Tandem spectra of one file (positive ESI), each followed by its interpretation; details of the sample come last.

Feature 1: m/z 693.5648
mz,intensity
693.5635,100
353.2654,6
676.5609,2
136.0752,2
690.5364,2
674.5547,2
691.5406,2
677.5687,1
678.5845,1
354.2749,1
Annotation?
No confident match or formula. It comes off at 713 s.

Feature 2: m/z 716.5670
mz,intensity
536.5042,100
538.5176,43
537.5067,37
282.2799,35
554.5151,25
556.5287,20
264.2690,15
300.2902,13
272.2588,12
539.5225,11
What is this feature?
Main product ions: 536.5042 C34H66NO3+, 282.2799 C18H36NO+. Ion C40H78NO9+, likely [M+H]+ of C40H77NO9; structure open. Likely class: Sphingolipids. It comes off at 609 s.

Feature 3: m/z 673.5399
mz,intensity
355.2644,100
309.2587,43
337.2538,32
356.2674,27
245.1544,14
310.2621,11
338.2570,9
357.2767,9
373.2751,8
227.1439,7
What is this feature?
Main product ions: 355.2644 C24H35O2+, 337.2538 C24H33O+, 309.2587 C23H33+. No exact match. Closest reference: *OC1CCC2(C)C(C1)CC(O)C1C2CC(O)C2(C)C(C(C)CCC(=O)O)CCC12 with * = one 12:1 acyl chain ([M+H]+ 589.4463), shifted by +84.0939 (+C6H12). Formula C42H72O6, [M+H]+. Reads as C6H12 more (longer chain). The link is tentative. It comes off at 608 s.

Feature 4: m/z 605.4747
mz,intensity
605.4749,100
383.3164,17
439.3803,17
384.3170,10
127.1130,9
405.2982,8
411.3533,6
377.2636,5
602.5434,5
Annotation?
Main product ions: 405.2982 C23H42NaO4+, 127.1130 C8H15O+. Ion C35H66NaO6+, likely [M+Na]+ of C35H66O6; structure open. It comes off at 742 s.

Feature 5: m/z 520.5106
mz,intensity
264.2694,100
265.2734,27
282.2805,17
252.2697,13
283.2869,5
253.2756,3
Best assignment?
Level 3: Cer 18:1;O2/16:0 | C34H67NO3 | [M+H-H2O]+. It comes off at 685 s.

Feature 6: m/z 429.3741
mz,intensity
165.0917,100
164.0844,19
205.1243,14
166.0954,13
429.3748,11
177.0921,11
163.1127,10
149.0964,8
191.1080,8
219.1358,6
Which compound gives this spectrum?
Main product ions: 205.1243 C13H17O2+, 191.1080 C12H15O2+, 177.0921 C11H13O2+, 165.0917 C10H13O2+, 163.1127 C11H15O+, 149.0964 C10H13O+. Composition C29H49O2+; not identified further. It comes off at 666 s.

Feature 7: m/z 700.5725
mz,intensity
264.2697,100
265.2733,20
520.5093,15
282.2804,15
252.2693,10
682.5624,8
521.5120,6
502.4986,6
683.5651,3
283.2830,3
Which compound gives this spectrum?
Fragment formulas: 520.5093 C34H66NO2+, 282.2804 C18H36NO+, 264.2697 C18H34N+, 252.2693 C17H34N+. Fragments are those of a hexosylceramide. Mass fits HexCer 18:1;O2/16:0, C40H77NO8, as [M+H]+. Double-bond positions are not determined. It comes off at 629 s.

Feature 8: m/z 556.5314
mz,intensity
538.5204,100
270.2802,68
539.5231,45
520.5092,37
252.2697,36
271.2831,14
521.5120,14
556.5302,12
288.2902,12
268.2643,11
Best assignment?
Ion C34H70NO4+, likely [M+H]+ of C34H69NO4; structure open. Likely class: Sphingolipids. It comes off at 646 s.

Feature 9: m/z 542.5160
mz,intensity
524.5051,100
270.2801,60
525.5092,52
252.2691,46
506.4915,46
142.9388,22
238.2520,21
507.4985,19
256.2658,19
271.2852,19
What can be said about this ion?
Ion C33H68NO4+, likely [M+H]+ of C33H67NO4; structure open. It comes off at 635 s.

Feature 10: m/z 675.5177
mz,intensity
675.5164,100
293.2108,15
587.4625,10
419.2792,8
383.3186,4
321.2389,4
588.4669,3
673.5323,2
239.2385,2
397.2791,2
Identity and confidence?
No confident match or formula. It comes off at 700 s.

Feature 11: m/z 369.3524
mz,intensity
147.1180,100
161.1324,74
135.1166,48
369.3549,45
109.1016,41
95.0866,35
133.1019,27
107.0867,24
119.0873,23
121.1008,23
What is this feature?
Peaks explained: 147.1180 C11H15+, 109.1016 C8H13+, 95.0866 C7H11+. Composition C27H45+; not identified further. Likely class: Steroids and steroid derivatives. Possibly formed in the source. It comes off at 662 s.

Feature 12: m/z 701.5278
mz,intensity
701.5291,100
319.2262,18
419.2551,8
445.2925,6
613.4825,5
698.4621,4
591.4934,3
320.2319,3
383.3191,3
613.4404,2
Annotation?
No confident match or formula. It comes off at 707 s.

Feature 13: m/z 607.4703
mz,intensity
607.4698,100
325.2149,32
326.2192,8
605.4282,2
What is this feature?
Composition C38H64NaO4+; not identified further. It comes off at 684 s.

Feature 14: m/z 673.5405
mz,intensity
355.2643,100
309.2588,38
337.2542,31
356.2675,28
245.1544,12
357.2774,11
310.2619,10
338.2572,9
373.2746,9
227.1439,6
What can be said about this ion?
Assigned ions: 373.2746 C24H37O3+, 355.2643 C24H35O2+, 337.2542 C24H33O+, 309.2588 C23H33+, 245.1544 C16H21O2+, 227.1439 C16H19O+. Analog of *OC1CCC2(C)C(C1)CC(O)C1C2CC(O)C2(C)C(C(C)CCC(=O)O)CCC12 with * = one 12:1 acyl chain; mass difference +84.0939, +C6H12. Formula C42H72O6, [M+H]+. Likely change: C6H12 more (longer chain). The link is tentative. It comes off at 606 s.

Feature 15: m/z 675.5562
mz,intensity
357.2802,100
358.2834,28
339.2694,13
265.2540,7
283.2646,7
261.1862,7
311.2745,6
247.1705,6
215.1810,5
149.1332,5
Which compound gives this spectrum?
Composition C42H75O6+; not identified further. It comes off at 624 s.

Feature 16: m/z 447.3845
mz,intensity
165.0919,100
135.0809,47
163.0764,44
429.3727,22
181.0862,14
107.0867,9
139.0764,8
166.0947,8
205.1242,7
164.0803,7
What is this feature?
Composition C29H51O3+; not identified further. It comes off at 660 s.

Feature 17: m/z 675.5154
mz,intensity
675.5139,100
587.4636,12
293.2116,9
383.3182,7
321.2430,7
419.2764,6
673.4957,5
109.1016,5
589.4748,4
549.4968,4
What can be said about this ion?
Unknown. It comes off at 702 s.

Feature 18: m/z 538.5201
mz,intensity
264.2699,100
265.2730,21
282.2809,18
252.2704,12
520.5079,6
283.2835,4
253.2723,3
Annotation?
Lipid: Cer 18:1;O2/16:0 (C34H67NO3, [M+H]+). Double-bond positions are not determined. It comes off at 682 s.

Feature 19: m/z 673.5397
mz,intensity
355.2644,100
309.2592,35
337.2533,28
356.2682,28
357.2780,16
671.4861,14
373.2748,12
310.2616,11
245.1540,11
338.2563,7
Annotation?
Assigned ions: 373.2748 C24H37O3+, 355.2644 C24H35O2+, 337.2533 C24H33O+, 309.2592 C23H33+. Level 3: related to *OC1CCC2(C)C(C1)CC(O)C1C2CC(O)C2(C)C(C(C)CCC(=O)O)CCC12 with * = one 12:1 acyl chain, with +C6H12 (+84.0939 Da). So [M+H]+ of C42H72O6. The formula is firmer than the structure. It comes off at 601 s.

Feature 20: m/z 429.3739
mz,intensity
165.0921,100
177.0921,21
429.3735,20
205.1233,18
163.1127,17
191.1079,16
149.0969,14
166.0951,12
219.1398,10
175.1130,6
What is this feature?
Composition C29H49O2+; not identified further. Likely class: Prenol lipids. It comes off at 634 s.

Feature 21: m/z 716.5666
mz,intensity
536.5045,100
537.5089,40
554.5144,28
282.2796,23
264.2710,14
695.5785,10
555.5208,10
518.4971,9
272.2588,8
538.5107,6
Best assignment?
Ion C40H78NO9+, likely [M+H]+ of C40H77NO9; structure open. It comes off at 612 s.

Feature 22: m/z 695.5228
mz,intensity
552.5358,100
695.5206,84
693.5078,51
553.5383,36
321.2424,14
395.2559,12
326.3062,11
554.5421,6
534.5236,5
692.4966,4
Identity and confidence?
No annotation. It comes off at 604 s.

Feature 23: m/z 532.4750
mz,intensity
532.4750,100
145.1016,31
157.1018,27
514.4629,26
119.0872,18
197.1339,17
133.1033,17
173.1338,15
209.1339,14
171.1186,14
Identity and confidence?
Assigned ions: 514.4629 C34H60NO2+, 197.1339 C15H17+, 173.1338 C13H17+, 157.1018 C12H13+, 145.1016 C11H13+, 119.0872 C9H11+. Ion C34H62NO3+; neutral C34H61NO3, RDBE 5; structure open. It comes off at 716 s.

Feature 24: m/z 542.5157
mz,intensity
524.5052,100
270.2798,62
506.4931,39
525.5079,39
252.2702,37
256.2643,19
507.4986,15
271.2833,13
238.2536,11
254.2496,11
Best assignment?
Ion C33H68NO4+, likely [M+H]+ of C33H67NO4; structure open. It comes off at 634 s.

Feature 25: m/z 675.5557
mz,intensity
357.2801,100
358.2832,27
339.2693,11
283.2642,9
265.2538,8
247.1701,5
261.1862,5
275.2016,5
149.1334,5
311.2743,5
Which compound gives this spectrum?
Composition C42H75O6+; not identified further. It comes off at 622 s.

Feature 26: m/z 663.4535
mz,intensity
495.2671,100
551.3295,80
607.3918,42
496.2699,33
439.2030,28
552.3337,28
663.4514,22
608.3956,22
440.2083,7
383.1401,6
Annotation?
Tris(2,4-di-tert-butylphenyl)phosphate, C42H63O4P, [M+H]+, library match (level 2). SMILES CC(C)(C)c1ccc(OP(=O)(Oc2ccc(C(C)(C)C)cc2C(C)(C)C)Oc2ccc(C(C)(C)C)cc2C(C)(C)C)c(C(C)(C)C)c1 Stereochemistry is not determined. It comes off at 710 s.

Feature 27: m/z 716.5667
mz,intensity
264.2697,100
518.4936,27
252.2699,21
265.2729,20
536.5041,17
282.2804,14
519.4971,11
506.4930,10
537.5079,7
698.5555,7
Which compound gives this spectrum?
Ion C40H78NO9+, likely [M+H]+ of C40H77NO9; structure open. It comes off at 617 s.

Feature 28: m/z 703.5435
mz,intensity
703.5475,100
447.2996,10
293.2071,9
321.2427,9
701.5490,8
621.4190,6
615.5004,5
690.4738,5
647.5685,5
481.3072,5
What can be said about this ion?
Not annotated. It comes off at 734 s.

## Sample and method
Source given for the study: food metagenome
Instrument: maXis
Study design: Untargeted LC-MS/MS metabolomics of a plate of diverse complex food samples from the Global FoodOmics project. Each run is a different food item extracted with ethanol; no treatment comparison is designed.
Preparation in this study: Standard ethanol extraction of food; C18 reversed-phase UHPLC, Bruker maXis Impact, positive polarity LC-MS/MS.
Extract: ethanol
Method: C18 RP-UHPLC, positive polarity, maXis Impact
Material: food
Title: GFOP - Food - Plate9 complex
Accession: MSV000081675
